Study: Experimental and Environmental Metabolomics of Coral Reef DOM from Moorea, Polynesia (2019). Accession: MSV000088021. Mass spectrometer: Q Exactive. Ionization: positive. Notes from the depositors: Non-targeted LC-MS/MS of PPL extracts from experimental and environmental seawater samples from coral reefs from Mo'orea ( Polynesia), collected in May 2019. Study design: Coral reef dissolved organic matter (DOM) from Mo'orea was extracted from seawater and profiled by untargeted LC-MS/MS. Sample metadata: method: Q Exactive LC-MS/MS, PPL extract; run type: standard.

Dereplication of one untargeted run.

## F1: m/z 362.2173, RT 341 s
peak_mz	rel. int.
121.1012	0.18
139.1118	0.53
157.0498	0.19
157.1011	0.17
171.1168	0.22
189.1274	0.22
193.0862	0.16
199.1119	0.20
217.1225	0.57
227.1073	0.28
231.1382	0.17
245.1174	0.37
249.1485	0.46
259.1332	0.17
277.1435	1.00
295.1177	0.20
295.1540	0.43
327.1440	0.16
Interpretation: Assigned ions: 295.1540 C16H23O5+, 277.1435 C16H21O4+, 249.1485 C15H21O3+, 245.1174 C15H17O3+, 217.1225 C14H17O2+, 139.1118 C9H15O+. Likely formula C17H28O7 ([M+NH4]+, ion C17H32NO7+).

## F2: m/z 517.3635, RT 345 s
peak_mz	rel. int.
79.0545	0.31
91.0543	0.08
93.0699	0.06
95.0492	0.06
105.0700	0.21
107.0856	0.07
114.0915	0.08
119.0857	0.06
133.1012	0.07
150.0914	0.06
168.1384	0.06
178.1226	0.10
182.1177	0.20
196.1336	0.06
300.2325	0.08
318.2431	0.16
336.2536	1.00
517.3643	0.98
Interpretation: Main product ions: 336.2536 C20H34NO3+, 105.0700 C8H9+, 79.0545 C6H7+. The ion is C30H49N2O5+.

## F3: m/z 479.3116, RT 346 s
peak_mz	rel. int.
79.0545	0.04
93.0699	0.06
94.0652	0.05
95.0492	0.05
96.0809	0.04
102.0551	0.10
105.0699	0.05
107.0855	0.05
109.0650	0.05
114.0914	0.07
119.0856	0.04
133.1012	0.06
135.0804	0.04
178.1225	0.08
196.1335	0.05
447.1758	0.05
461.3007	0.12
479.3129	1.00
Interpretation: Main product ions: 461.3007 C26H41N2O5+, 178.1225 C11H16NO+, 114.0914 C6H12NO+, 102.0551 C4H8NO2+. Ion formula probably C26H43N2O6+.

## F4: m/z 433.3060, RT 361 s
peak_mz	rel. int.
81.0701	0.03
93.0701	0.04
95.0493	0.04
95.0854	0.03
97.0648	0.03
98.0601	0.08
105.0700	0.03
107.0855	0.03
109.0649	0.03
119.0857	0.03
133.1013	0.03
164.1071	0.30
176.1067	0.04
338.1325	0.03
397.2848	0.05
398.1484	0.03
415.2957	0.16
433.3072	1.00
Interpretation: Fragments: 415.2957 C25H39N2O3+, 397.2848 C25H37N2O2+, 164.1071 C10H14NO+, 98.0601 C5H8NO+. The ion is C25H41N2O4+.

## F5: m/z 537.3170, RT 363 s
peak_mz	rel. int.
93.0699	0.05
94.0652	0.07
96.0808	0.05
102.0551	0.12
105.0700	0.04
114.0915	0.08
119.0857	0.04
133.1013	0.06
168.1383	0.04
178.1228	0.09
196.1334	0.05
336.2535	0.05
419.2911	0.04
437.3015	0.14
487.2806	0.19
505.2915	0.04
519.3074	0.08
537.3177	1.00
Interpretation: Peaks explained: 487.2806 C27H39N2O6+, 437.3015 C24H41N2O5+. The ion is C28H45N2O8+.

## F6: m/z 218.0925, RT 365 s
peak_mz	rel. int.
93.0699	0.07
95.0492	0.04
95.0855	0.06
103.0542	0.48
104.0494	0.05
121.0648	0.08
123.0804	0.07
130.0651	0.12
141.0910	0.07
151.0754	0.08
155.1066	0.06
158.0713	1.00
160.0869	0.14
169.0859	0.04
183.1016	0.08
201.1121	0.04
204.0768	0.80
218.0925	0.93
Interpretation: Fragment formulas: 204.0768 C10H10N3O2+, 158.0713 C9H8N3+, 103.0542 C8H7+. Likely formula C11H11N3O2 ([M+H]+, ion C11H12N3O2+). Class: Diazanaphthalenes.
Ranked candidates for C11H11N3O2 [M+H]+: COC(=O)c1nnc2cc(C)c(C)cc2n1 (in silico) 14%; none of these 86%

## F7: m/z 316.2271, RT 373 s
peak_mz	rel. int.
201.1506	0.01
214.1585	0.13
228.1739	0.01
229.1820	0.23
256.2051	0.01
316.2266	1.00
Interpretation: The ion is C20H30NO2+.

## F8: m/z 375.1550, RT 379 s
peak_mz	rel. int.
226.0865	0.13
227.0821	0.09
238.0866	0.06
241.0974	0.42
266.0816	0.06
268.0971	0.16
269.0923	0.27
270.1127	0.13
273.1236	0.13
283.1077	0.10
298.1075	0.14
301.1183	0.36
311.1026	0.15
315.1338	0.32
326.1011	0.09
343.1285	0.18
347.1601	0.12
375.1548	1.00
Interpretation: Fragments: 301.1183 C16H17N2O4+, 241.0974 C14H13N2O2+. Likely formula C19H22N2O6 ([M+H]+, ion C19H23N2O6+).

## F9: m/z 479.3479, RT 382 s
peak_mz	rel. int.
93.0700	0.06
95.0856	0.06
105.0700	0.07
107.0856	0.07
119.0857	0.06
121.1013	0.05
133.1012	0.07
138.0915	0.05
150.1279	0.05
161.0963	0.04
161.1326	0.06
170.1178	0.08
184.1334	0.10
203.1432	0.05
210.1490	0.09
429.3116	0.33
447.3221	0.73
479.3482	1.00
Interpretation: Assigned ions: 447.3221 C26H43N2O4+, 429.3116 C26H41N2O3+, 210.1490 C12H20NO2+, 184.1334 C10H18NO2+, 170.1178 C9H16NO2+, 133.1012 C10H13+. Likely formula C27H46N2O5 ([M+H]+, ion C27H47N2O5+).

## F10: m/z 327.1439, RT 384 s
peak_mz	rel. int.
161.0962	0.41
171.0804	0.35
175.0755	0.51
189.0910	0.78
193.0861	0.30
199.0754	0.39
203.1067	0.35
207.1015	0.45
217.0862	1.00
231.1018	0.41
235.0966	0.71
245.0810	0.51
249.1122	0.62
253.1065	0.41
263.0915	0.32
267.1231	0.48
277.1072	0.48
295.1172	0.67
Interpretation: Fragment formulas: 295.1172 C15H19O6+, 249.1122 C14H17O4+, 235.0966 C13H15O4+, 217.0862 C13H13O3+, 189.0910 C12H13O2+, 175.0755 C11H11O2+. The ion is C16H23O7+.

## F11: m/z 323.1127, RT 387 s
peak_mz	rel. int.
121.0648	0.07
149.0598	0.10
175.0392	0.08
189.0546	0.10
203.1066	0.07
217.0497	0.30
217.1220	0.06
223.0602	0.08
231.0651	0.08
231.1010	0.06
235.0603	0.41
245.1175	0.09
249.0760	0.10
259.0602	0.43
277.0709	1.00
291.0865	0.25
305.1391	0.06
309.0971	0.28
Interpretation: Assigned ions: 277.0709 C14H13O6+, 259.0602 C14H11O5+, 235.0603 C12H11O5+, 217.0497 C12H9O4+. The ion is C16H19O7+.

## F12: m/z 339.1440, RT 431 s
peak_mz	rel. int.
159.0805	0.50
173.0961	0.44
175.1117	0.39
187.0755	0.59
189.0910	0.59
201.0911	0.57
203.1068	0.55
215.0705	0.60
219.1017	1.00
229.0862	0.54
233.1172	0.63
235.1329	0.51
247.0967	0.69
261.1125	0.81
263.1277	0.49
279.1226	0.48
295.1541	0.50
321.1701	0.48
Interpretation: Assigned ions: 261.1125 C15H17O4+, 219.1017 C13H15O3+. Likely formula C17H22O7 ([M+H]+, ion C17H23O7+).

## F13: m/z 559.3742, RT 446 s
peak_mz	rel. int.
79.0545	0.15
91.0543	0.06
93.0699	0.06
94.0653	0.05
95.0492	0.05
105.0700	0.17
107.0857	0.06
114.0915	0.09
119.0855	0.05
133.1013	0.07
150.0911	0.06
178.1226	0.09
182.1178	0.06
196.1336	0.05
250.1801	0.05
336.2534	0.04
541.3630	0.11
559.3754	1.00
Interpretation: Fragment formulas: 105.0700 C8H9+, 79.0545 C6H7+. The ion is C32H51N2O6+.

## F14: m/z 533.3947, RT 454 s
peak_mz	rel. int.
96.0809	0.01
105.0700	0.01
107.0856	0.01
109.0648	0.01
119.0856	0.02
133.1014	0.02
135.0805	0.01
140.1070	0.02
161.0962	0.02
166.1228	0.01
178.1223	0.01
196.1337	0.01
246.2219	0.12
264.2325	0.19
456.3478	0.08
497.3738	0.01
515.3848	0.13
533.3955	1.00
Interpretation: Fragment formulas: 515.3848 C31H51N2O4+, 264.2325 C17H30NO+. The ion is C31H53N2O5+.

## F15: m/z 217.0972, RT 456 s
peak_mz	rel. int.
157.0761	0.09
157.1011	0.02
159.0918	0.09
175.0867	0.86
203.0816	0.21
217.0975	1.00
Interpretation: Fragments: 203.0816 C11H11N2O2+, 175.0867 C10H11N2O+, 159.0918 C10H11N2+, 157.0761 C10H9N2+. Likely formula C12H12N2O2 ([M+H]+, ion C12H13N2O2+). Class: Diazanaphthalenes.

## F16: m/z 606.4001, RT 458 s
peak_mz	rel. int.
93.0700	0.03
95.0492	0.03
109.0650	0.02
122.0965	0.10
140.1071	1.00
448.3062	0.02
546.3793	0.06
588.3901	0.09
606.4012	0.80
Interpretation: Peaks explained: 588.3901 C34H54NO7+, 546.3793 C32H52NO6+, 140.1071 C8H14NO+, 122.0965 C8H12N+. The ion is C34H56NO8+.

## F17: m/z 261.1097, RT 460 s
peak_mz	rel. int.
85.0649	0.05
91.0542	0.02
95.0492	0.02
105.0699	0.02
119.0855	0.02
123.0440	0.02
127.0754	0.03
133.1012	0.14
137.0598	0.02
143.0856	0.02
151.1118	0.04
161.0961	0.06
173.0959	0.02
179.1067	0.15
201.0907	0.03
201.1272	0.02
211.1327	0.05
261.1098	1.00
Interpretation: Fragments: 179.1067 C11H15O2+, 161.0961 C11H13O+, 151.1118 C10H15O+, 133.1012 C10H13+, 127.0754 C7H11O2+, 85.0649 C5H9O+. Likely formula C13H18O4 ([M+Na]+, ion C13H18NaO4+).

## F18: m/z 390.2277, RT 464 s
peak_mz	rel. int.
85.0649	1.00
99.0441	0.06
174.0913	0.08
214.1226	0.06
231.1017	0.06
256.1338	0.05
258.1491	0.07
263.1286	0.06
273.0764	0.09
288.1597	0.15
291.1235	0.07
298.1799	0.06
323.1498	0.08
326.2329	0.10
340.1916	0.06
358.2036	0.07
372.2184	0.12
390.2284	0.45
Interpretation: Assigned ions: 291.1235 C16H19O5+, 288.1597 C17H22NO3+, 258.1491 C16H20NO2+, 214.1226 C14H16NO+, 174.0913 C11H12NO+, 85.0649 C5H9O+. The ion is C22H32NO5+.

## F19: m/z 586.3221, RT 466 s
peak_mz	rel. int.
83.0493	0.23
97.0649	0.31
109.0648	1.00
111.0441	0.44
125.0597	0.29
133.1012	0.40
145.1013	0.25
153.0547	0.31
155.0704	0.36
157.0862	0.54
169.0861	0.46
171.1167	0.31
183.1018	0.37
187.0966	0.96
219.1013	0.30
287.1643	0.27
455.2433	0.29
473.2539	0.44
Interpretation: Fragment formulas: 473.2539 C27H37O7+, 187.0966 C9H15O4+, 169.0861 C9H13O3+, 157.0862 C8H13O3+, 111.0441 C6H7O2+, 109.0648 C7H9O+. Likely formula C29H44O11 ([M+NH4]+, ion C29H48NO11+).

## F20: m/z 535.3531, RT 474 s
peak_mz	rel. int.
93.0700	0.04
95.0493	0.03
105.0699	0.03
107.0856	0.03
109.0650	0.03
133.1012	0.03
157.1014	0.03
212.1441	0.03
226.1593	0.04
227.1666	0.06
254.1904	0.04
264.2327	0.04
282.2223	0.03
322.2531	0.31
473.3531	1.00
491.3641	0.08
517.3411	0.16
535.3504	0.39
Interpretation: Fragments: 491.3641 C32H47N2O2+, 473.3531 C32H45N2O+, 322.2531 C23H32N+. Ion formula probably C33H47N2O4+.

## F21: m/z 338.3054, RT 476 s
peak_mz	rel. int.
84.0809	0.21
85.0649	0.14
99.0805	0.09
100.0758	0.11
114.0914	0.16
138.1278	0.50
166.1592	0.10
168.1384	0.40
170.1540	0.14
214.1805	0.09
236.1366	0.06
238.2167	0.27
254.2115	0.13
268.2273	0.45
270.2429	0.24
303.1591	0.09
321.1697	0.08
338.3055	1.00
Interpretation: Main product ions: 268.2273 C16H30NO2+, 238.2167 C15H28NO+, 168.1384 C10H18NO+, 138.1278 C9H16N+. The ion is C21H40NO2+.

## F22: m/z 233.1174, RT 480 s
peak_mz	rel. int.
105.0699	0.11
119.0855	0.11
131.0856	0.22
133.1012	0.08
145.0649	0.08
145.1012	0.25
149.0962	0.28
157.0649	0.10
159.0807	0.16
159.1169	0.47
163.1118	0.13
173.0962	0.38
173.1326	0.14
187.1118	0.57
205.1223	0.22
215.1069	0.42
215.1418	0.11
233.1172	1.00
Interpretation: Fragments: 215.1069 C14H15O2+, 187.1118 C13H15O+, 159.1169 C12H15+. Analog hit: artemisinin | CC1CCC2C(C)C(=O)OC3OC4(C)CCC1C32OO4 | [M+H-2H2O]+ | delta -14.0157 | -CH2. (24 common, 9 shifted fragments) Ion formula C14H17O3+. The scaffold is a hypothesis.

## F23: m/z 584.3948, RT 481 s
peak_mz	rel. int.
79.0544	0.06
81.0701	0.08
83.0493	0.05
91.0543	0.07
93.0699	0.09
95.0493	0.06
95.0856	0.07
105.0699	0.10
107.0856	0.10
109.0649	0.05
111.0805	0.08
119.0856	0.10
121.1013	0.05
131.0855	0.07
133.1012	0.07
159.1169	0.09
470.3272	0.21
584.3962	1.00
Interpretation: Fragment formulas: 470.3272 C29H44NO4+, 119.0856 C9H11+, 107.0856 C8H11+, 105.0699 C8H9+. The ion is C35H54NO6+.

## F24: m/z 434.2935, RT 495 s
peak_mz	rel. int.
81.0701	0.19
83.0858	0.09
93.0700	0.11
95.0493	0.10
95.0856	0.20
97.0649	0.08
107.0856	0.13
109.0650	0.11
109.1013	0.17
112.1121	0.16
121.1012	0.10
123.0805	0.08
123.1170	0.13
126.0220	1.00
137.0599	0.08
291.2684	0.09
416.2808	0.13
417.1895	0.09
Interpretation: Fragment formulas: 126.0220 C2H8NO3S+, 95.0856 C7H11+, 81.0701 C6H9+. Likely formula C22H43NO5S ([M+H]+, ion C22H44NO5S+). Class: Fatty Acyls.

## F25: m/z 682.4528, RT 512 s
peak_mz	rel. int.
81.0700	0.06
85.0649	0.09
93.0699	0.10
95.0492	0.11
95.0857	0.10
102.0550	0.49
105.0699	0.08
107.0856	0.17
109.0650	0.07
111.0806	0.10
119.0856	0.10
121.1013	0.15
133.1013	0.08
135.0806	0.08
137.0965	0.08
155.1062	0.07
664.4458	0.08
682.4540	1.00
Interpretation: The ion is C37H64NO10+.

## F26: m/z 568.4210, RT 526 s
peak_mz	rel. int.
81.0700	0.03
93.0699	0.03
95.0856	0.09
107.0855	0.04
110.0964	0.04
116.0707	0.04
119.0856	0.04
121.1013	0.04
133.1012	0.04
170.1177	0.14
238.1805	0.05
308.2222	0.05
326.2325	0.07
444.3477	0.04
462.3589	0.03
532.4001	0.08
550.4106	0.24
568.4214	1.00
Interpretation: The ion is C32H58NO7+.

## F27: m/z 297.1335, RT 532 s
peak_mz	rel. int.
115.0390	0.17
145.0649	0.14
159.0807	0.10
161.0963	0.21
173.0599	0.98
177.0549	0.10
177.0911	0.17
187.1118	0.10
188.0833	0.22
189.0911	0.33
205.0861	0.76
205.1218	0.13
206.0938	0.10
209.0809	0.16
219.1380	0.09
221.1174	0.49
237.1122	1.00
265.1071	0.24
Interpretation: Fragments: 237.1122 C13H17O4+, 205.0861 C12H13O3+. Likely formula C15H20O6 ([M+H]+, ion C15H21O6+).

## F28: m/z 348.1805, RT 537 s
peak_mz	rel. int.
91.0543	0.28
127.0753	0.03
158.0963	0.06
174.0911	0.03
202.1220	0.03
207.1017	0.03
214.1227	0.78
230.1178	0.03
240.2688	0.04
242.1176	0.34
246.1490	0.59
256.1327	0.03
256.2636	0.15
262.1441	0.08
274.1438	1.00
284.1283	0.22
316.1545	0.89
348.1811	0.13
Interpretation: Peaks explained: 316.1545 C18H22NO4+, 274.1438 C16H20NO3+, 214.1227 C14H16NO+. The ion is C19H26NO5+.

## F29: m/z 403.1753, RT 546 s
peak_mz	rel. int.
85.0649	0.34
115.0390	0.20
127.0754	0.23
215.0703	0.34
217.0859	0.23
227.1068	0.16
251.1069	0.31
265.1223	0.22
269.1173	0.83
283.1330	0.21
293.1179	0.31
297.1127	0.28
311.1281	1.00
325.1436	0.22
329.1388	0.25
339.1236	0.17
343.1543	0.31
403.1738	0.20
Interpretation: Fragment formulas: 311.1281 C19H19O4+, 269.1173 C17H17O3+, 215.0703 C13H11O3+, 85.0649 C5H9O+. The ion is C22H27O7+.
